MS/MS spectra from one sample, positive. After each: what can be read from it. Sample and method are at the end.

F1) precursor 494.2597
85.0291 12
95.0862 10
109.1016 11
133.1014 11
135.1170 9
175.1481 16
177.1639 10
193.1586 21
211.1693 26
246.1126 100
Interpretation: Assigned ions: 246.1126 C14H16NO3+, 211.1693 C13H23O2+, 193.1586 C13H21O+, 175.1481 C13H19+. Ion formula C22H40NO11+; adduct and structure open. Confidence 0.97. Collision energy 27.5.

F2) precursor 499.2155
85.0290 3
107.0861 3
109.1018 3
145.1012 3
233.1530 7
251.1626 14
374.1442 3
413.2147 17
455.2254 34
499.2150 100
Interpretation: Fragments: 455.2254 C21H36NaO9+, 413.2147 C19H34NaO8+, 251.1626 C13H24NaO3+, 85.0290 C4H5O2+. Likely formula C22H36O11 ([M+Na]+, ion C22H36NaO11+). Confidence 0.95. Collision energy 27.5.

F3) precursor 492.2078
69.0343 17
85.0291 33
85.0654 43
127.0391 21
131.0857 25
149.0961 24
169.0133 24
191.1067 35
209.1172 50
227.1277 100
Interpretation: Ion formula C21H34NO12+; adduct and structure open. Class: Fatty Acyls. Confidence 1.00. Collision energy 27.5.

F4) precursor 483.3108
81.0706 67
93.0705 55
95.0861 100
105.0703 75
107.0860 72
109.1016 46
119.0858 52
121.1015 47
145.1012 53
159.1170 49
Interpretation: Ion formula C30H43O5+; adduct and structure open. Confidence 0.99. Collision energy 27.5.

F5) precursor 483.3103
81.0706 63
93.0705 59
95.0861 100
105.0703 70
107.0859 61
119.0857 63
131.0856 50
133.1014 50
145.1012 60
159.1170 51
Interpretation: Main product ions: 105.0703 C8H9+, 95.0861 C7H11+. Ion formula C30H43O5+; adduct and structure open. Confidence 0.99. Collision energy 27.5.

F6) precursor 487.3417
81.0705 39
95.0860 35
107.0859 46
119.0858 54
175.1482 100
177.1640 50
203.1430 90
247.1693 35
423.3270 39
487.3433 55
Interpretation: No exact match. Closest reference: Asiatic Acid, CC1CCC2(C(=O)O)CCC3(C)C(=CCC4C5(C)CC(O)C(O)C(C)(CO)C5CCC43C)C2C1C ([M+H-H2O]+ 471.3469), shifted by +15.9949 (+O). (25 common, 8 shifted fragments) Ion formula C30H47O5+. Probably an extra oxygen (hydroxylated or oxidized form); the site is not known. The link is tentative. Collision energy 27.5.

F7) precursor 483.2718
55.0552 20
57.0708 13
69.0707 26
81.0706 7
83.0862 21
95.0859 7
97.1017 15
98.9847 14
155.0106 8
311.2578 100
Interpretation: Fragment formulas: 311.2578 C19H35O3+, 98.9847 H4O4P+, 97.1017 C7H13+, 83.0862 C6H11+, 69.0707 C5H9+, 55.0552 C4H7+. Likely formula C22H43O9P ([M+H]+, ion C22H44O9P+). Class: Glycerophospholipids. Confidence 0.98. Collision energy 27.5.

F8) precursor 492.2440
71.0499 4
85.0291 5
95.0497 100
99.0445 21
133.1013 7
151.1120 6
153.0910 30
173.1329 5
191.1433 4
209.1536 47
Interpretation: Assigned ions: 209.1536 C13H21O2+, 153.0910 C9H13O2+, 151.1120 C10H15O+, 133.1013 C10H13+, 99.0445 C5H7O2+, 95.0497 C6H7O+. Likely formula C22H34O11 ([M+NH4]+, ion C22H38NO11+). Confidence 0.97. Collision energy 27.5.

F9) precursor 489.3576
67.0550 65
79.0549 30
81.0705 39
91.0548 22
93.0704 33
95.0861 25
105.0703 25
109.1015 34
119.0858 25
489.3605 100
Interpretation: Peaks explained: 109.1015 C8H13+, 93.0704 C7H9+, 81.0705 C6H9+, 67.0550 C5H7+. Ion formula C30H49O5+; adduct and structure open. Confidence 1.00. Collision energy 27.5.

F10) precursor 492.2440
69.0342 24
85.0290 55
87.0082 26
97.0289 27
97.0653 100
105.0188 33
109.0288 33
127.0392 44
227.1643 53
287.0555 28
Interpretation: Assigned ions: 227.1643 C13H23O3+, 127.0392 C6H7O3+, 97.0653 C6H9O+, 85.0290 C4H5O2+. Ion formula C22H38NO11+; adduct and structure open. Confidence 0.96. Collision energy 27.5.

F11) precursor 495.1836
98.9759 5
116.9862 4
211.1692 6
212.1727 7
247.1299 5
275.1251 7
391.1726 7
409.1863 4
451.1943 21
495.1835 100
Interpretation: Ion formula C22H32NaO11+; adduct and structure open. Confidence 0.94. Collision energy 27.5.

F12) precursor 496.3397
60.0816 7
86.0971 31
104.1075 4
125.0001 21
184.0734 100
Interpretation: [M+H]+ of LPC 16:0, C24H50NO7P (rule-based lipid annotation). Collision energy 27.5.

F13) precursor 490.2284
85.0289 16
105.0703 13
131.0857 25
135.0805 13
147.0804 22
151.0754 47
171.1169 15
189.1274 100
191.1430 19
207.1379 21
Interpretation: Likely formula C22H32O11 ([M+NH4]+, ion C22H36NO11+). Confidence 0.96. Collision energy 27.5.

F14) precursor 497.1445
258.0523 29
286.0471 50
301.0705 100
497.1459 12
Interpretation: Best ion formula, uncertain: C26H25O10+. Confidence 0.67. Collision energy 27.5.

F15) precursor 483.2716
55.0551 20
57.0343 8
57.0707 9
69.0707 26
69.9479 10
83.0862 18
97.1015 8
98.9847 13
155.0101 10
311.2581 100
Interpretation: Fragment formulas: 311.2581 C19H35O3+, 69.0707 C5H9+. Likely formula C22H43O9P ([M+H]+, ion C22H44O9P+). Class: Glycerophospholipids. Confidence 0.97. Collision energy 27.5.

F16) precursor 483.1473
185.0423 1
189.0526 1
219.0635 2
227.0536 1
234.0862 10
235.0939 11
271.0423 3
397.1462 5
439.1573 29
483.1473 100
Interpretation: Fragments: 439.1573 C19H28NaO10+, 271.0423 C9H12NaO8+, 235.0939 C11H16NaO4+, 227.0536 C8H12NaO6+, 219.0635 C10H12NaO4+. Likely formula C20H28O12 ([M+Na]+, ion C20H28NaO12+). Confidence 0.98. Collision energy 27.5.
Structure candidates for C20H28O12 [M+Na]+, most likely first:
- COc1cc(CCCO)cc(OC)c1OC1OC(COC(=O)CC(=O)O)C(O)C(O)C1O (in silico) 15%
- none of these 85%

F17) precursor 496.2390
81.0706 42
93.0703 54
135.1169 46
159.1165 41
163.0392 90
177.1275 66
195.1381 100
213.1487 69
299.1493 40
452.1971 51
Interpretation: Main product ions: 195.1381 C12H19O2+, 163.0392 C9H7O3+. Ion formula C21H38NO12+; adduct and structure open. Confidence 0.98. Collision energy 27.5.

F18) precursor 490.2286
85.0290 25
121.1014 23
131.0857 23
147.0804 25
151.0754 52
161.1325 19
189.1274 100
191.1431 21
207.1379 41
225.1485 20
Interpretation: Likely formula C22H32O11 ([M+NH4]+, ion C22H36NO11+). Confidence 0.96. Collision energy 27.5.

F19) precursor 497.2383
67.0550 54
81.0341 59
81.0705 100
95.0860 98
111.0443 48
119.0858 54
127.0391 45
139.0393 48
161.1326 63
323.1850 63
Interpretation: Ion formula C25H37O10+; adduct and structure open. Confidence 0.95. Collision energy 27.5.

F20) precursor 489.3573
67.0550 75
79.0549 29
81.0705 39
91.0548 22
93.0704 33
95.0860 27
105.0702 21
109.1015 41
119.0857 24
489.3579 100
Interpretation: Ion formula C30H49O5+; adduct and structure open. Confidence 1.00. Collision energy 27.5.

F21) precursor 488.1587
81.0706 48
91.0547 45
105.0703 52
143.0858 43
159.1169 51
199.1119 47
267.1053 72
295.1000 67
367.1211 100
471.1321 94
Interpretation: Fragments: 471.1321 C21H27O10S+, 367.1211 C18H23O6S+, 267.1053 C14H19O3S+. Likely formula C21H26O10S ([M+NH4]+, ion C21H30NO10S+). Confidence 0.89. Collision energy 27.5.

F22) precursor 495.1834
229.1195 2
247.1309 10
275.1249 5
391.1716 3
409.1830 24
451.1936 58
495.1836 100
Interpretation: Main product ions: 451.1936 C21H32NaO9+, 409.1830 C19H30NaO8+, 247.1309 C13H20NaO3+. Likely formula C22H32O11 ([M+Na]+, ion C22H32NaO11+). Confidence 0.94. Collision energy 27.5.

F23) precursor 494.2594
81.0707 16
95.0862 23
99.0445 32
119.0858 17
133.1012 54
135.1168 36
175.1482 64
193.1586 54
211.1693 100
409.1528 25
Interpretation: Likely formula C22H36O11 ([M+NH4]+, ion C22H40NO11+). Confidence 0.94. Collision energy 27.5.

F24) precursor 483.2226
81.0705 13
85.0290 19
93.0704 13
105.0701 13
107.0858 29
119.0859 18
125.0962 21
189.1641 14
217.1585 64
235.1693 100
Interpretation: Ion formula C24H35O10+; adduct and structure open. Class: Prenol lipids. Confidence 0.97. Collision energy 27.5.

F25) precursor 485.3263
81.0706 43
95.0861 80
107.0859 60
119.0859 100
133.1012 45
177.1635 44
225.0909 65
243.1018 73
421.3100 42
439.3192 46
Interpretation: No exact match. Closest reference: Asiatic Acid, CC1CCC2(C(=O)O)CCC3(C)C(=CCC4C5(C)CC(O)C(O)C(C)(CO)C5CCC43C)C2C1C ([M+H-H2O]+ 471.3469), shifted by +13.9793 (+O -H2). (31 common, 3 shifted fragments) That gives C30H45O5+. The link is tentative. Collision energy 27.5.

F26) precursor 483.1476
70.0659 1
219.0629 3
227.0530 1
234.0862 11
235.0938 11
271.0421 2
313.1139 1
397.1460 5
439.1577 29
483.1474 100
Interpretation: Fragment formulas: 439.1577 C19H28NaO10+, 271.0421 C9H12NaO8+, 235.0938 C11H16NaO4+, 219.0629 C10H12NaO4+. Likely formula C20H28O12 ([M+Na]+, ion C20H28NaO12+). Confidence 0.96. Collision energy 27.5.
Structure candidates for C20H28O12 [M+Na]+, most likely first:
- COc1cc(CCCO)cc(OC)c1OC1OC(COC(=O)CC(=O)O)C(O)C(O)C1O (in silico) 15%
- none of these 85%

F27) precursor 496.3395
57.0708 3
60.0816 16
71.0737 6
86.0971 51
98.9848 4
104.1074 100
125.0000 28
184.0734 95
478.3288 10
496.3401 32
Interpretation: [M+H]+ of LPC 16:0, C24H50NO7P (rule-based lipid annotation). Collision energy 27.5.

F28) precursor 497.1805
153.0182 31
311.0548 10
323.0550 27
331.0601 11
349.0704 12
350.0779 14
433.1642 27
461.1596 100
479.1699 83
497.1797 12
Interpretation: Ion formula C27H29O9+; adduct and structure open. Confidence 0.95. Collision energy 27.5.

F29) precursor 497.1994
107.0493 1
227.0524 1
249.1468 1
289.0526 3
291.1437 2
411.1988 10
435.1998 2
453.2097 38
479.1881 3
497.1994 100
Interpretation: Likely formula C22H34O11 ([M+Na]+, ion C22H34NaO11+). Confidence 0.92. Collision energy 27.5.

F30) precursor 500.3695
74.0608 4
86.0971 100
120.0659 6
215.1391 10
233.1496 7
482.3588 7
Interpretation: Likely formula C26H49N3O6 ([M+H]+, ion C26H50N3O6+). Confidence 0.99. Collision energy 27.5.
Structure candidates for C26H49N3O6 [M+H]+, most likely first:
- CCCCCCCCCCCCCC(=O)NCC(=O)NC(CC(C)C)C(=O)NC(C(=O)O)C(C)O (in silico) 13%
- none of these 87%

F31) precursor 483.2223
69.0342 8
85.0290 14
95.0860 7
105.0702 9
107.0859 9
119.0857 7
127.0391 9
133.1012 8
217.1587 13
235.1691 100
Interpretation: Ion formula C24H35O10+; adduct and structure open. Confidence 0.97. Collision energy 27.5.

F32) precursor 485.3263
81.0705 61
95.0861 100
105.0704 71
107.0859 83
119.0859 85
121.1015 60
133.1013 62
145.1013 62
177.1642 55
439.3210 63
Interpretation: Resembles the [M+H-H2O]+ spectrum of enoxolone (CC1(C(=O)O)CCC2(C)CCC3(C)C(=CC(=O)C4C5(C)CCC(O)C(C)(C)C5CCC43C)C2C1, m/z 453.3363); the precursor differs by +O2. (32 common, 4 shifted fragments) Ion formula C30H45O5+. Most simply two more oxygens, position undetermined. The link is tentative. Collision energy 27.5.

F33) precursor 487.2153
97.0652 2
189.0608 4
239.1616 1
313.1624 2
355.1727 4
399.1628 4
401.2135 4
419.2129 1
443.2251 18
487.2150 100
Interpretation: Likely formula C21H36O11 ([M+Na]+, ion C21H36NaO11+). Confidence 0.92. Collision energy 27.5.

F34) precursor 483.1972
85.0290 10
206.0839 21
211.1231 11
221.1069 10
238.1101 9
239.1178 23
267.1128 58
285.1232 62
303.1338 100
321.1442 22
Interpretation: Assigned ions: 303.1338 C16H19N2O4+, 285.1232 C16H17N2O3+, 239.1178 C15H15N2O+, 211.1231 C14H15N2+. Likely formula C22H30N2O10 ([M+H]+, ion C22H31N2O10+). Confidence 0.93. Collision energy 27.5.

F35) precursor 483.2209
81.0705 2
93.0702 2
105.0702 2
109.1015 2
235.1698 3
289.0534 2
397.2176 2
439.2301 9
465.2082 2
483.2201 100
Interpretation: Likely formula C22H36O10 ([M+Na]+, ion C22H36NaO10+). Confidence 0.94. Collision energy 27.5.

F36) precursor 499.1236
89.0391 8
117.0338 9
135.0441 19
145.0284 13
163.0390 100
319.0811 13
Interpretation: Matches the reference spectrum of Isochlorogenic acid A. Formula C25H24O12, ion [M+H-H2O]+, structure O=C(C=Cc1ccc(O)c(O)c1)OC1CC(O)(C(=O)O)CC(OC(=O)C=Cc2ccc(O)c(O)c2)C1O. The isomer Cynarin (O=C(C=Cc1ccc(O)c(O)c1)OC1CC(OC(=O)C=Cc2ccc(O)c(O)c2)(C(=O)O)CC(O)C1O) fits about as well. Compound class: Organic oxygen compounds / Organooxygen compounds. Collision energy 27.5.

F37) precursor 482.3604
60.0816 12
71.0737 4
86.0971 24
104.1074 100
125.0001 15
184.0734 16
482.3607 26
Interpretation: Marker ions: 184.0734 phosphocholine head group, 104.1074 choline. [M+H]+ of LPC O-16:0, C24H52NO6P; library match, given at the level the spectrum supports. The spectrum gives chain length, not branching or attachment site. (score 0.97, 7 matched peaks). Collision energy 27.5.

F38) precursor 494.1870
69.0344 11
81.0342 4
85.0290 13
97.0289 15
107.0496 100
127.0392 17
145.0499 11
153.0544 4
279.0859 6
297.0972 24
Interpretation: Fragments: 297.0972 C14H17O7+, 127.0392 C6H7O3+, 107.0496 C7H7O+, 97.0289 C5H5O2+. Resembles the [M+NH4]+ spectrum of 6-O-(Phenylacetyl)-alpha-D-glucopyranosyl alpha-D-glucopyranoside (O=C(Cc1ccccc1)OCC1OC(OC2OC(CO)C(O)C(O)C2O)C(O)C(O)C1O, m/z 478.1919); the precursor differs by +O. (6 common, 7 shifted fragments) Likely C20H28O13, observed as [M+NH4]+. Probably an extra oxygen (hydroxylated or oxidized form); the site is not known. Collision energy 27.5.

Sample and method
Organism listed for the study: Taraxacum mongolicum
MS platform: Q Exactive
Dataset: Reference metabolome of Taraxacum mongolicum, several tissues, redundant spectra removed
